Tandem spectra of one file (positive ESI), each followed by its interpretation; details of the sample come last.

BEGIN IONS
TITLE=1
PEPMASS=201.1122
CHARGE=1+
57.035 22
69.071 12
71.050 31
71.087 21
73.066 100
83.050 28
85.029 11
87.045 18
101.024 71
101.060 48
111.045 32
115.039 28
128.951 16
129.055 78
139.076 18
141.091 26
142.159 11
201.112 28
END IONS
Assigned ions: 129.055 C6H9O3+, 73.066 C4H9O+. Ion formula C10H17O4+; adduct and structure open. Eluted at 8.5 min.

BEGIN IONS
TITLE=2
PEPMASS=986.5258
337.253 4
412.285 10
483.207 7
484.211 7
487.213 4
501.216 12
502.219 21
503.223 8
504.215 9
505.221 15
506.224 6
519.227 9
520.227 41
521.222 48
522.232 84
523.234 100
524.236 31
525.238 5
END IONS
Not annotated. Eluted at 7.3 min.

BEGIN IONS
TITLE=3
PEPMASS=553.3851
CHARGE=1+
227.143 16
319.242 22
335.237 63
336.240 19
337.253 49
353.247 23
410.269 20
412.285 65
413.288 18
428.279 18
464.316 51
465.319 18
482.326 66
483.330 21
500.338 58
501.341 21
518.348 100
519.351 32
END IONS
Fragment formulas: 518.348 C30H48NO6+, 500.338 C30H46NO5+, 482.326 C30H44NO4+. C30H53N2O7+; most likely C30H49NO7 as [M+NH4]+. No structure assigned. Class: Steroids and steroid derivatives. Eluted at 8.3 min.

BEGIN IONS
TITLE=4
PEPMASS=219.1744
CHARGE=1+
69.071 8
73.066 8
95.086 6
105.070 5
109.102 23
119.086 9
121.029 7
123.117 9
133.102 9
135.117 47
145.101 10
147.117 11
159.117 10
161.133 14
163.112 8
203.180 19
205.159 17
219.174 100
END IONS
Main product ions: 205.159 C14H21O+, 161.133 C12H17+, 135.117 C10H15+, 109.102 C8H13+. Ion formula C15H23O+; adduct and structure open. Eluted at 8.5 min.

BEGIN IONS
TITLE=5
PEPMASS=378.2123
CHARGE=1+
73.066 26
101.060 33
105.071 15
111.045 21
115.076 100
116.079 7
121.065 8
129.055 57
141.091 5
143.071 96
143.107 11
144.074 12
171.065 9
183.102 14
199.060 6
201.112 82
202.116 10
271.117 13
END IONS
Fragment formulas: 201.112 C10H17O4+, 115.076 C6H11O2+. C17H32NO8+; most likely C17H28O8 as [M+NH4]+. No structure assigned. Eluted at 8.1 min.

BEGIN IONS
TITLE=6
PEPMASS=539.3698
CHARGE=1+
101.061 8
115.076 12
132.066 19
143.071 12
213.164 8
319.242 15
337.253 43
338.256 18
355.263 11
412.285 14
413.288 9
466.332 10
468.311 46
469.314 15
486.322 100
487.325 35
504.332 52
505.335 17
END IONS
Assigned ions: 504.332 C29H46NO6+, 486.322 C29H44NO5+, 468.311 C29H42NO4+. C29H51N2O7+; most likely C29H47NO7 as [M+NH4]+. No structure assigned. Eluted at 8.5 min.

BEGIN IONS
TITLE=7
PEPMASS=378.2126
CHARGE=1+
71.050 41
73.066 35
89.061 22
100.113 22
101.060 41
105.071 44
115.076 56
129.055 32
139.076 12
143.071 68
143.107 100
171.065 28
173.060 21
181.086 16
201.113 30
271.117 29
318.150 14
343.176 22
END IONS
Peaks explained: 143.107 C8H15O2+, 115.076 C6H11O2+, 105.071 C8H9+, 71.050 C4H7O+. Ion formula C17H32NO8+; adduct and structure open. Eluted at 8.6 min.

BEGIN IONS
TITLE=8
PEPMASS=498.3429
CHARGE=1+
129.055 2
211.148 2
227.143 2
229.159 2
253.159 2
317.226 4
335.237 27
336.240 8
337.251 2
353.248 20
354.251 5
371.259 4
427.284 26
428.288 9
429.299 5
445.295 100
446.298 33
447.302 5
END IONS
Peaks explained: 445.295 C27H41O5+, 335.237 C24H31O+. C27H48NO7+; most likely C27H44O7 as [M+NH4]+. No structure assigned. Class: Steroids and steroid derivatives. Eluted at 8.0 min.
Possible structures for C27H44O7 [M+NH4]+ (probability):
20% CC(CCC(=O)OCC(O)CO)C1CCC2C3C(=O)CC4CC(O)CCC4(C)C3CC(O)C12C (in silico)
80% other

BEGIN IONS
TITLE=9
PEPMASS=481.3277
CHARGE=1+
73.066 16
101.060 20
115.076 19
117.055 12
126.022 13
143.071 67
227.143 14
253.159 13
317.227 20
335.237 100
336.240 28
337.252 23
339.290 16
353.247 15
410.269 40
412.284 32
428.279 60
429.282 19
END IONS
Main product ions: 428.279 C26H38NO4+, 410.269 C26H36NO3+, 335.237 C24H31O+, 317.227 C24H29+, 115.076 C6H11O2+, 101.060 C5H9O2+. C26H45N2O6+; most likely C26H41NO6 as [M+NH4]+. No structure assigned. Eluted at 7.6 min.
Possible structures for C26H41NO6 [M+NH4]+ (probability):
31% 7-oxo-glycodeoxycholate, CC(CCC(=O)NCC(=O)O)C1CCC2C3C(=O)CC4CC(O)CCC4(C)C3CC(O)C12C
69% other

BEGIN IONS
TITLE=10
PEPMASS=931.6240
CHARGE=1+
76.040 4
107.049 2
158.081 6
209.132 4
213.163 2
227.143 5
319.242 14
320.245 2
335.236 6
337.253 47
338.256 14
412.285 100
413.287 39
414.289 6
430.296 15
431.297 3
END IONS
Peaks explained: 430.296 C26H40NO4+, 412.285 C26H38NO3+, 337.253 C24H33O+, 319.242 C24H31+. Ion formula C52H87N2O12+; adduct and structure open. Eluted at 7.4 min.
Possible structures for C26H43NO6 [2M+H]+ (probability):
30% glycocholic acid, CC(CCC(=O)NCC(=O)O)C1CCC2C3C(O)CC4CC(O)CCC4(C)C3CC(O)C12C
70% other

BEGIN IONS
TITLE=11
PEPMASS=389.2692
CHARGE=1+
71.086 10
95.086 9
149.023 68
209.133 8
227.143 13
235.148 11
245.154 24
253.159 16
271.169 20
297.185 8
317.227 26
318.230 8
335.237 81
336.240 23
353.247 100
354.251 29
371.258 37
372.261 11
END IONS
Fragments: 353.247 C24H33O2+, 335.237 C24H31O+, 149.023 C8H5O3+. Ion formula C24H37O4+; adduct and structure open. Class: Steroids and steroid derivatives. Eluted at 7.9 min.

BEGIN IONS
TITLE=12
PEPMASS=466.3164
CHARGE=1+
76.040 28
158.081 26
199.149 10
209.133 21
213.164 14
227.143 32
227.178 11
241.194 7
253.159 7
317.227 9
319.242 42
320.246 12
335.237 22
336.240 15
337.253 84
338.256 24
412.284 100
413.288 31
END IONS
Fragment formulas: 412.284 C26H38NO3+, 337.253 C24H33O+, 319.242 C24H31+. Level 3: C26H43NO6 | [M+H]+ | glycocholic acid or isomer | CC(CCC(=O)NCC(=O)O)C1CCC2C3C(O)CC4CC(O)CCC4(C)C3CC(O)C12C. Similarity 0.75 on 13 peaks. Eluted at 7.5 min.

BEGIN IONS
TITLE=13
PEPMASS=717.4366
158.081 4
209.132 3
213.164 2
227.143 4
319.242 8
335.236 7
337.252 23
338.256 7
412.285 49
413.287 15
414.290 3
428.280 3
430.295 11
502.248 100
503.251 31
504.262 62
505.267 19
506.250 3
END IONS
Not annotated. Eluted at 7.3 min.

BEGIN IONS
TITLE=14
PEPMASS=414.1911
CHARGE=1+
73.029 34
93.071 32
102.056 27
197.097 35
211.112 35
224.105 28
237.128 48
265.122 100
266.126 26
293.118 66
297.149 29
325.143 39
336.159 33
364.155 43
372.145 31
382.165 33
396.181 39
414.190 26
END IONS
Main product ions: 293.118 C19H17O3+, 265.122 C18H17O2+. Ion formula C23H28NO6+; adduct and structure open. Eluted at 8.4 min.

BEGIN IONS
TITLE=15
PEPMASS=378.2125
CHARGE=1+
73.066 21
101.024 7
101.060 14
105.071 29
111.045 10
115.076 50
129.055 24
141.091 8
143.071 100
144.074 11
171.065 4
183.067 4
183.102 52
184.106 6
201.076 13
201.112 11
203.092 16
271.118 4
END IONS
Fragment formulas: 183.102 C10H15O3+, 129.055 C6H9O3+, 115.076 C6H11O2+, 105.071 C8H9+. C17H32NO8+; most likely C17H28O8 as [M+NH4]+. No structure assigned. Eluted at 7.6 min.

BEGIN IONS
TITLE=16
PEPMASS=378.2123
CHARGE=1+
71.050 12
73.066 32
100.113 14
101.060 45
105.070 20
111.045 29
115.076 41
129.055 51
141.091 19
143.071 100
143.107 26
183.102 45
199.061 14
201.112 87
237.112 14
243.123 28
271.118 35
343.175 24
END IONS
Peaks explained: 201.112 C10H17O4+, 129.055 C6H9O3+. C17H32NO8+; most likely C17H28O8 as [M+NH4]+. No structure assigned. Eluted at 8.4 min.

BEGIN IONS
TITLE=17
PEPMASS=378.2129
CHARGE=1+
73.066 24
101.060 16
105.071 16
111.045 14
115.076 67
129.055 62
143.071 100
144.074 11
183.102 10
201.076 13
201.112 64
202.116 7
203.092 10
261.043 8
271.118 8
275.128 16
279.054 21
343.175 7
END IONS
Fragments: 201.112 C10H17O4+, 115.076 C6H11O2+. C17H32NO8+; most likely C17H28O8 as [M+NH4]+. No structure assigned. Eluted at 7.8 min.

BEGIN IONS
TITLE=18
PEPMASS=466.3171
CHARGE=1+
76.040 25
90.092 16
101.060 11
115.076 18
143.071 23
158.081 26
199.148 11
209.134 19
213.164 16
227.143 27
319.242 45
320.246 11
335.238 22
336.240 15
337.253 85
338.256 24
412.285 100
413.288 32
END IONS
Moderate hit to glycocholic acid, CC(CCC(=O)NCC(=O)O)C1CCC2C3C(O)CC4CC(O)CCC4(C)C3CC(O)C12C; C26H43NO6 as [M+H]+. The formula is firmer than the structure. Eluted at 7.7 min.

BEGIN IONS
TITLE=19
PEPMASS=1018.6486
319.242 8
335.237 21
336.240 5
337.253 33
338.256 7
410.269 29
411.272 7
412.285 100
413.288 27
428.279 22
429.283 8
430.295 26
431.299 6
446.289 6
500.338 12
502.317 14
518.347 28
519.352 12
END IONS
Unknown. Eluted at 7.3 min.

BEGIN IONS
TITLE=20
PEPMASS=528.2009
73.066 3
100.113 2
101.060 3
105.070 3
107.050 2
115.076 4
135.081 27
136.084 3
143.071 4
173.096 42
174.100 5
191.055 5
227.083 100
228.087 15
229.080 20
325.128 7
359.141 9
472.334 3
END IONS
No confident match or formula. Eluted at 8.6 min.

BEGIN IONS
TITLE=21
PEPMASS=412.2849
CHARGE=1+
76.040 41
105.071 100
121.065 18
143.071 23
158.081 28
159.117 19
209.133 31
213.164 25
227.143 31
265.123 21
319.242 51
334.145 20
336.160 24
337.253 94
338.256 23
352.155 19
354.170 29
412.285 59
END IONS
Ion formula C26H38NO3+; adduct and structure open. May be an in-source fragment. Eluted at 7.6 min.

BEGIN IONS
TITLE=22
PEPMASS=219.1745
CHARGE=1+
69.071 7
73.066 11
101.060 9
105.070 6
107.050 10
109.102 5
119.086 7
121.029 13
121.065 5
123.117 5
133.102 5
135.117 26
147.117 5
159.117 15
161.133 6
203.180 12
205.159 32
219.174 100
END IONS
Peaks explained: 205.159 C14H21O+, 159.117 C12H15+, 135.117 C10H15+, 107.050 C7H7O+, 73.066 C4H9O+, 69.071 C5H9+. Ion formula C15H23O+; adduct and structure open. Eluted at 8.7 min.
Possible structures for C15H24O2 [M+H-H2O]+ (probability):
12% 2,6-di-tert-butyl-4-methoxyphenol, COc1cc(C(C)(C)C)c(O)c(C(C)(C)C)c1
10% 3,5-Di-tert-butyl-4-hydroxybenzyl alcohol, CC(C)(C)c1cc(CO)cc(C(C)(C)C)c1O
78% other

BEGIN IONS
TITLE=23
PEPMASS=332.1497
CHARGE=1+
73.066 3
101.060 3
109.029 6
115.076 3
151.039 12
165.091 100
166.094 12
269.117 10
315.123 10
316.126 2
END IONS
Fragment formulas: 269.117 C17H17O3+, 165.091 C10H13O2+, 151.039 C8H7O3+. Ion formula probably C18H22NO5+. Eluted at 7.8 min.

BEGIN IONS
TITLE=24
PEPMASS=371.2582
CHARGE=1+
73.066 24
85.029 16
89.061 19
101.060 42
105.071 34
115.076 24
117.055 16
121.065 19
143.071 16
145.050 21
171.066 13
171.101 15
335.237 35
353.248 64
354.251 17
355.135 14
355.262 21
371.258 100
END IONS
Peaks explained: 353.248 C24H33O2+, 335.237 C24H31O+, 101.060 C5H9O2+. Ion formula C24H35O3+; adduct and structure open. Eluted at 8.1 min.

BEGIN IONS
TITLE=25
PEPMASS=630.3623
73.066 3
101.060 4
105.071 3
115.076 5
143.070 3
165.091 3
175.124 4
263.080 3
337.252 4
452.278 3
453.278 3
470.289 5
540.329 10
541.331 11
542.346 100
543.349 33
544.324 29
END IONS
Not annotated. Eluted at 7.9 min.

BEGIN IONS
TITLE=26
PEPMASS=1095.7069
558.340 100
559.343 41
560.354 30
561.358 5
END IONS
No confident match or formula. Eluted at 8.2 min.

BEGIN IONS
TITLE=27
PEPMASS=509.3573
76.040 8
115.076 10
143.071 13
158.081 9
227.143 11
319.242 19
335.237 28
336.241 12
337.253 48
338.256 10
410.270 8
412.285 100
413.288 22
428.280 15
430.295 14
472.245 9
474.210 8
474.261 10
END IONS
No confident match or formula. Eluted at 7.2 min.

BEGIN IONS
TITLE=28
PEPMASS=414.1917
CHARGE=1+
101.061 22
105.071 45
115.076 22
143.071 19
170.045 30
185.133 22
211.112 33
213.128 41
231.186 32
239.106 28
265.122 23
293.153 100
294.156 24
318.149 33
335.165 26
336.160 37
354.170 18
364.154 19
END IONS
Fragment formulas: 293.153 C20H21O2+, 213.128 C15H17O+, 105.071 C8H9+. C23H28NO6+; most likely C23H27NO6 as [M+H]+. No structure assigned. Eluted at 8.6 min.

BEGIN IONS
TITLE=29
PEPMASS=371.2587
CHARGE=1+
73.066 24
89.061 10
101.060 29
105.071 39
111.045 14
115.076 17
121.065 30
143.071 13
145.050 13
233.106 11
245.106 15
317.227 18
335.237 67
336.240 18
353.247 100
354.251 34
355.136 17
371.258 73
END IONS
Fragment formulas: 353.247 C24H33O2+, 335.237 C24H31O+, 121.065 C8H9O+, 105.071 C8H9+. Ion formula C24H35O3+; adduct and structure open. Eluted at 7.9 min.

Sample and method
Source: Fusarium fujikuroi
Instrument: Q Exactive
This injection: treatment: conditioned medium of R. solanacearum ΔrmyA mutant (no ralsolamycin); medium: high-nitrogen ICI medium (60 mM NH4NO3); material: culture extract
Data set: Fusarium
Repository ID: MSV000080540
